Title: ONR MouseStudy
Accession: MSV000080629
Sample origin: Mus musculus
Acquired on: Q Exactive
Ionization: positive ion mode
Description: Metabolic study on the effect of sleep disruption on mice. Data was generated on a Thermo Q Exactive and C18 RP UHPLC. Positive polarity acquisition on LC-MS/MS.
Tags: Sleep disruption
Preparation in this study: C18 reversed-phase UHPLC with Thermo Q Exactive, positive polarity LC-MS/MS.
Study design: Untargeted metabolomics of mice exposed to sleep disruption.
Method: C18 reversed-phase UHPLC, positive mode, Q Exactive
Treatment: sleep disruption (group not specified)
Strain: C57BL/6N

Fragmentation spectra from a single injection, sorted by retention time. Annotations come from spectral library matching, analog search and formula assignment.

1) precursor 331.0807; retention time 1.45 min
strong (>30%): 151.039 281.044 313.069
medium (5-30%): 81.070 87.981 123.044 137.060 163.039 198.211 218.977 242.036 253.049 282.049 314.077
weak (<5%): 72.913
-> The ion is C17H15O7+. Estimated probability 0.99.
Assigned peaks: 314.077 C17H14O6+• | 313.069 C17H13O6+ (H2O lost) | 281.044 C16H9O5+ (CH6O2 lost) | 253.049 C15H9O4+ (C2H6O3 lost) | 163.039 C9H7O3+ | 151.039 C8H7O3+ | 137.060 C8H9O2+ | 123.044 C7H7O2+ | 81.070 C6H9+

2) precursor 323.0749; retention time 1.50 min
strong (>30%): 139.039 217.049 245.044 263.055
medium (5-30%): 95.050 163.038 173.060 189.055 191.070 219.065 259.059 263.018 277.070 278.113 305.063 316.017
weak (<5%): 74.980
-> C15H15O8+; most likely C15H14O8 as [M+H]+. No structure assigned. Class: Benzopyrans. Estimated probability 0.97.
Structure candidates for C15H14O8 [M+H]+, most likely first: O=C(O)CC1OC(=O)C=C1C1Oc2cc(O)cc(O)c2CC1O: 21% | O=C(O)CC12OC(=O)CC1OC1Cc3c(O)cc(O)cc3OC12: 10% | O=C1C=C(C2Oc3cc(O)cc(O)c3CC2O)CC(C(=O)O)O1: 4% | something else: 65%
Assigned peaks: 277.070 C14H13O6+ (CH2O2 lost) | 263.055 C13H11O6+ (C2H4O2 lost) | 263.018 C12H7O7+ (C3H8O lost) | 259.059 C14H11O5+ (CH2O2 + H2O lost) | 245.044 C13H9O5+ (C2H6O3 lost) | 219.065 C12H11O4+ | 217.049 C12H9O4+ | 191.070 C11H11O3+ | 189.055 C11H9O3+ | 173.060 C11H9O2+ | 163.038 C9H7O3+ | 139.039 C7H7O3+ | 95.050 C6H7O+

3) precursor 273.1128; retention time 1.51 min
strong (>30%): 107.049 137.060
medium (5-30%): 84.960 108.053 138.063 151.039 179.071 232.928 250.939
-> The ion is C16H17O4+. Estimated probability 1.00.
Assigned peaks: 179.071 C10H11O3+ (C6H6O lost) | 151.039 C8H7O3+ | 137.060 C8H9O2+ | 107.049 C7H7O+

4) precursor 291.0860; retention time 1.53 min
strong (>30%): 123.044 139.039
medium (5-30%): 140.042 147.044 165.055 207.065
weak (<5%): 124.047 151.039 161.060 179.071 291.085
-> C15H14O6, seen as [M+H]+. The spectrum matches epicatechin, c1(O)cc(O)cc2c1CC(O)C(c1ccc(O)c(O)c1)O2 (MSI level 2). The isomer 3`,4,4`,5,7-Pentahydroxyflavan (Oc1cc(O)c2c(c1)OC(c1ccc(O)c(O)c1)CC2O) fits about as well.
Assigned peaks: 291.085 precursor | 207.065 C11H11O4+ (C4H4O2 lost) | 179.071 C10H11O3+ | 165.055 C9H9O3+ | 161.060 C10H9O2+ | 151.039 C8H7O3+ | 147.044 C9H7O2+ | 139.039 C7H7O3+ | 123.044 C7H7O2+

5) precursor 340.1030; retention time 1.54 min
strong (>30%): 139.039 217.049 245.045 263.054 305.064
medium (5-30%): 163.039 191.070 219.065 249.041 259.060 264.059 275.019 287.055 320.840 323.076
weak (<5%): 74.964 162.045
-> C15H18NO8+; most likely C15H14O8 as [M+NH4]+. No structure assigned. Estimated probability 0.96.
Assigned peaks: 323.076 C15H15O8+ (NH3 lost) | 305.064 C15H13O7+ (H2O + NH3 lost) | 287.055 C15H11O6+ (2 H2O + NH3 lost) | 263.054 C13H11O6+ (C2H7NO2 lost) | 259.060 C14H11O5+ (CH7NO3 lost) | 249.041 C12H9O6+ (C3H9NO2 lost) | 245.045 C13H9O5+ (C2H9NO3 lost) | 219.065 C12H11O4+ | 217.049 C12H9O4+ | 191.070 C11H11O3+ | 163.039 C9H7O3+ | 139.039 C7H7O3+

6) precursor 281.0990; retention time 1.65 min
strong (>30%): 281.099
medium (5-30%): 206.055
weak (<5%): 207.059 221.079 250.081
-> C12H18NaO6+; most likely C12H18O6 as [M+Na]+. No structure assigned. Estimated probability 0.97.
Structure candidates for C12H18O6 [M+Na]+, most likely first: 3-[4-(hydroxymethyl)-2,6-dimethoxyphenoxy]propane-1,2-diol, COc1cc(CO)cc(OC)c1OCC(O)CO: 12% | 3-(3,4,5-trimethoxyphenoxy)propane-1,2-diol, COc1cc(OCC(O)CO)cc(OC)c1OC: 4% | something else: 84%
Assigned peaks: 281.099 precursor | 221.079 C10H14NaO4+ (C2H4O2 lost) | 206.055 C9H11NaO4+•

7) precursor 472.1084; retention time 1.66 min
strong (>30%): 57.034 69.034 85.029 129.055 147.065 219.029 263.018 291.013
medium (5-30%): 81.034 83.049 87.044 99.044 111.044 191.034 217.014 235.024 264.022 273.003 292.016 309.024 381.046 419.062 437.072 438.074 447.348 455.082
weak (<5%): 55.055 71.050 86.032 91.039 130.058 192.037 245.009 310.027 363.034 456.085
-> C19H22NO13+; most likely C19H18O13 as [M+NH4]+. No structure assigned. Estimated probability 0.99.
Assigned peaks: 455.082 C19H19O13+ (NH3 lost) | 437.072 C19H17O12+ (H2O + NH3 lost) | 419.062 C19H15O11+ (2 H2O + NH3 lost) | 381.046 C16H13O11+ (C3H9NO2 lost) | 309.024 C13H9O9+ | 291.013 C13H7O8+ | 263.018 C12H7O7+ | 235.024 C11H7O6+ | 219.029 C11H7O5+ | 191.034 C10H7O4+ | 147.065 C6H11O4+ | 129.055 C6H9O3+ | 111.044 C6H7O2+ | 99.044 C5H7O2+ | 87.044 C4H7O2+ | 85.029 C4H5O2+ | 83.049 C5H7O+ | 81.034 C5H5O+ | 69.034 C4H5O+ | 57.034 C3H5O+

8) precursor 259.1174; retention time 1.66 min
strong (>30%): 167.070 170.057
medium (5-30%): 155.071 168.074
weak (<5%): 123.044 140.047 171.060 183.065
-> C12H19O6+; most likely C12H18O6 as [M+H]+. No structure assigned. Class: Benzene and substituted derivatives. Estimated probability 1.00.
Structure candidates for C12H18O6 [M+H]+, most likely first: 3-[4-(hydroxymethyl)-2,6-dimethoxyphenoxy]propane-1,2-diol, COc1cc(CO)cc(OC)c1OCC(O)CO: 30% | COc1cc(CO)cc(OC)c1OC(CO)CO (in silico): 6% | something else: 64%
Assigned peaks: 170.057 C8H10O4+• | 167.070 C9H11O3+ (C3H8O3 lost) | 155.071 C8H11O3+

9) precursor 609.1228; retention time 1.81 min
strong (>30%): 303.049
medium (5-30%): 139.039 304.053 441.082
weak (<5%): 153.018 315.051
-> C30H25O14+; most likely C30H24O14 as [M+H]+. No structure assigned. Estimated probability 0.94.
Structure candidates for C30H24O14 [M+H]+, most likely first: Oc1cc(O)c2c(c1)OC1(c3cc(O)c(O)c(O)c3)Oc3cc(O)c4c(c3C2C1O)OC(c1cc(O)c(O)c(O)c1)C(O)C4: 8% | Oc1cc(O)c2c(c1)OC1(c3cc(O)c(O)c(O)c3)Oc3cc4c(c(O)c3C2C1O)CC(O)C(c1cc(O)c(O)c(O)c1)O4: 8% | something else: 84%
Assigned peaks: 441.082 C22H17O10+ | 315.051 C16H11O7+ | 303.049 C15H11O7+ | 153.018 C7H5O4+ | 139.039 C7H7O3+

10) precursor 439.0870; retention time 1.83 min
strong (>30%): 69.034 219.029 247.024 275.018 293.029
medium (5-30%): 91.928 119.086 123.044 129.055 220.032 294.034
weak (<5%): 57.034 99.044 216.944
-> C19H19O12+; most likely C19H18O12 as [M+H]+. No structure assigned. Estimated probability 0.94.
Assigned peaks: 293.029 C13H9O8+ | 275.018 C13H7O7+ | 247.024 C12H7O6+ | 219.029 C11H7O5+ | 129.055 C6H9O3+ | 123.044 C7H7O2+ | 119.086 C9H11+ | 99.044 C5H7O2+ | 69.034 C4H5O+ | 57.034 C3H5O+

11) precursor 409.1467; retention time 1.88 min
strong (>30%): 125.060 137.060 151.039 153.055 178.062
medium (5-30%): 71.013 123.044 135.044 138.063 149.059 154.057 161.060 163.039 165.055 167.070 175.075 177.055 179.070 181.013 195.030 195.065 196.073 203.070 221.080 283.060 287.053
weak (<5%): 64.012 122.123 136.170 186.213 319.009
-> C20H25O9+; most likely C20H24O9 as [M+H]+. No structure assigned. Estimated probability 0.95.
Structure candidates for C20H24O9 [M+H]+, most likely first: COc1cc(C(=O)C(CO)Oc2ccc(C(O)C(O)CO)cc2OC)ccc1O (in silico): 14% | something else: 86%
Assigned peaks: 221.080 C12H13O4+ | 203.070 C12H11O3+ | 196.073 C10H12O4+• | 195.065 C10H11O4+ | 195.030 C9H7O5+ | 181.013 C8H5O5+ | 179.070 C10H11O3+ | 178.062 C10H10O3+• | 177.055 C10H9O3+ | 175.075 C11H11O2+ | 167.070 C9H11O3+ | 165.055 C9H9O3+ | 163.039 C9H7O3+ | 161.060 C10H9O2+ | 153.055 C8H9O3+ | 151.039 C8H7O3+ | 149.059 C9H9O2+ | 137.060 C8H9O2+ | 135.044 C8H7O2+ | 125.060 C7H9O2+ | 123.044 C7H7O2+ | 71.013 C3H3O2+

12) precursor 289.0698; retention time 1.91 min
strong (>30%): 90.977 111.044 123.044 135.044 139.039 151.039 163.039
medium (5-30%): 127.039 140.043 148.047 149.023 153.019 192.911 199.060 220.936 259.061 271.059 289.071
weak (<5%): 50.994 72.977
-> C15H13O6+; most likely C15H12O6 as [M+H]+. No structure assigned. Estimated probability 0.94.
Structure candidates for C15H12O6 [M+H]+, most likely first: 2-(3,4-dihydroxyphenyl)-2H-chromene-3,5,7-triol, OC1=Cc2c(O)cc(O)cc2OC1c1ccc(O)c(O)c1: 12% | Oc1ccc2c(c1)OC1c3c(O)cc(O)cc3OC2C1O: 6% | 2-(2,6-dihydroxyphenyl)-5,7-dihydroxy-4H-chromen-3-one, O=C1Cc2c(O)cc(O)cc2OC1c1c(O)cccc1O: 5% | something else: 77%
Assigned peaks: 289.071 precursor | 271.059 C15H11O5+ (H2O lost) | 259.061 C14H11O5+ (CH2O lost) | 163.039 C9H7O3+ | 153.019 C7H5O4+ | 151.039 C8H7O3+ | 149.023 C8H5O3+ | 139.039 C7H7O3+ | 135.044 C8H7O2+ | 127.039 C6H7O3+ | 123.044 C7H7O2+ | 111.044 C6H7O2+

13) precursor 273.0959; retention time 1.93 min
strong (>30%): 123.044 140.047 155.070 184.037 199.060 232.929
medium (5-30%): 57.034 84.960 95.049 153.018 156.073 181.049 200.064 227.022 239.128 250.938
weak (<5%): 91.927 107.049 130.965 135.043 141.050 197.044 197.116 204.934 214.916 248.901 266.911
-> C12H17O7+; most likely C12H16O7 as [M+H]+. No structure assigned. Class: Benzene and substituted derivatives. Estimated probability 0.96.
Structure candidates for C12H16O7 [M+H]+, most likely first: COc1cc(C(=O)O)cc(OC)c1OCC(O)CO (in silico): 13% | 2,3-dihydroxypropyl 4-hydroxy-3,5-dimethoxybenzoate, COc1cc(C(=O)OCC(O)CO)cc(OC)c1O: 10% | COc1cc(C(=O)OC(CO)CO)cc(OC)c1O: 10% | COc1cc(C(=O)O)cc(OC)c1OC(CO)CO (in silico): 3% | something else: 64%
Assigned peaks: 199.060 C9H11O5+ (C3H6O2 lost) | 197.044 C9H9O5+ (C3H8O2 lost) | 184.037 C8H8O5+• | 181.049 C9H9O4+ (C3H8O3 lost) | 155.070 C8H11O3+ | 153.018 C7H5O4+ | 140.047 C7H8O3+• | 123.044 C7H7O2+ | 107.049 C7H7O+ | 95.049 C6H7O+ | 57.034 C3H5O+

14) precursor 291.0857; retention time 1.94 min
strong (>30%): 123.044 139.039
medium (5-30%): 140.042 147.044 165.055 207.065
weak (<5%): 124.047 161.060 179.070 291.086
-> epicatechin, C15H14O6, [M+H]+, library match (level 2). SMILES c1(O)cc(C2Oc3cc(O)cc(O)c3CC2O)ccc1O Alternative with the same formula: 3`,4,4`,5,7-Pentahydroxyflavan (Oc1cc(O)c2c(c1)OC(c1ccc(O)c(O)c1)CC2O).
Assigned peaks: 291.086 precursor | 207.065 C11H11O4+ (C4H4O2 lost) | 179.070 C10H11O3+ | 165.055 C9H9O3+ | 161.060 C10H9O2+ | 147.044 C9H7O2+ | 139.039 C7H7O3+ | 123.044 C7H7O2+

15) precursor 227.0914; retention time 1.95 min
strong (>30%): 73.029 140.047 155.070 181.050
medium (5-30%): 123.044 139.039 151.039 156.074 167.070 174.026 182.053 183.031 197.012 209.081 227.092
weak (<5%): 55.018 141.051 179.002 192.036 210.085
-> The ion is C11H15O5+. Estimated probability 1.00.
Assigned peaks: 227.092 precursor | 209.081 C11H13O4+ (H2O lost) | 181.050 C9H9O4+ (C2H6O lost) | 167.070 C9H11O3+ (C2H4O2 lost) | 155.070 C8H11O3+ (C3H4O2 lost) | 151.039 C8H7O3+ (C3H8O2 lost) | 140.047 C7H8O3+• | 139.039 C7H7O3+ (C4H8O2 lost) | 123.044 C7H7O2+ | 73.029 C3H5O2+ | 55.018 C3H3O+

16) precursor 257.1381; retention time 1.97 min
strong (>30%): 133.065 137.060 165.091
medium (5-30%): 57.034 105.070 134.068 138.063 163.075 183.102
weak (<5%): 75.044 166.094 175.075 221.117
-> The ion is C13H21O5+. Estimated probability 1.00.
Assigned peaks: 183.102 C10H15O3+ (C3H6O2 lost) | 175.075 C11H11O2+ (C2H10O3 lost) | 165.091 C10H13O2+ (C3H8O3 lost) | 163.075 C10H11O2+ (C3H10O3 lost) | 137.060 C8H9O2+ | 133.065 C9H9O+ | 105.070 C8H9+ | 57.034 C3H5O+

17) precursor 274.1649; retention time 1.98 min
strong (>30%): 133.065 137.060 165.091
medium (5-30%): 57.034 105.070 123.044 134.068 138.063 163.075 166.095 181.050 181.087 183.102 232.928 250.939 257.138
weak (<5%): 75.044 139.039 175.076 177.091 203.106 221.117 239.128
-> The ion is C13H24NO5+. Estimated probability 0.99.
Assigned peaks: 257.138 C13H21O5+ (NH3 lost) | 239.128 C13H19O4+ (H2O + NH3 lost) | 221.117 C13H17O3+ (2 H2O + NH3 lost) | 183.102 C10H15O3+ (C3H9NO2 lost) | 181.087 C10H13O3+ (C3H11NO2 lost) | 175.076 C11H11O2+ (C2H13NO3 lost) | 165.091 C10H13O2+ | 163.075 C10H11O2+ | 139.039 C7H7O3+ | 137.060 C8H9O2+ | 133.065 C9H9O+ | 123.044 C7H7O2+ | 105.070 C8H9+ | 75.044 C3H7O2+ | 57.034 C3H5O+

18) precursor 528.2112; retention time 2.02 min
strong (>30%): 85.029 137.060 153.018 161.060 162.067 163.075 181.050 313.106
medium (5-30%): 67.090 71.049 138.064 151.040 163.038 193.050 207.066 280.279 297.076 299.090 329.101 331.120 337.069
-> C24H34NO12+; most likely C24H30O12 as [M+NH4]+. No structure assigned. Estimated probability 0.97.
Structure candidates for C24H30O12 [M+NH4]+, most likely first: COc1cc(C(=O)O)ccc1OC(CO)C(O)c1ccc(OC2OC(C)C(O)C(O)C2O)c(OC)c1 (in silico): 10% | something else: 90%
Assigned peaks: 207.066 C11H11O4+ | 193.050 C10H9O4+ | 181.050 C9H9O4+ | 163.075 C10H11O2+ | 163.038 C9H7O3+ | 162.067 C10H10O2+• | 161.060 C10H9O2+ | 153.018 C7H5O4+ | 151.040 C8H7O3+ | 137.060 C8H9O2+ | 85.029 C4H5O2+ | 71.049 C4H7O+
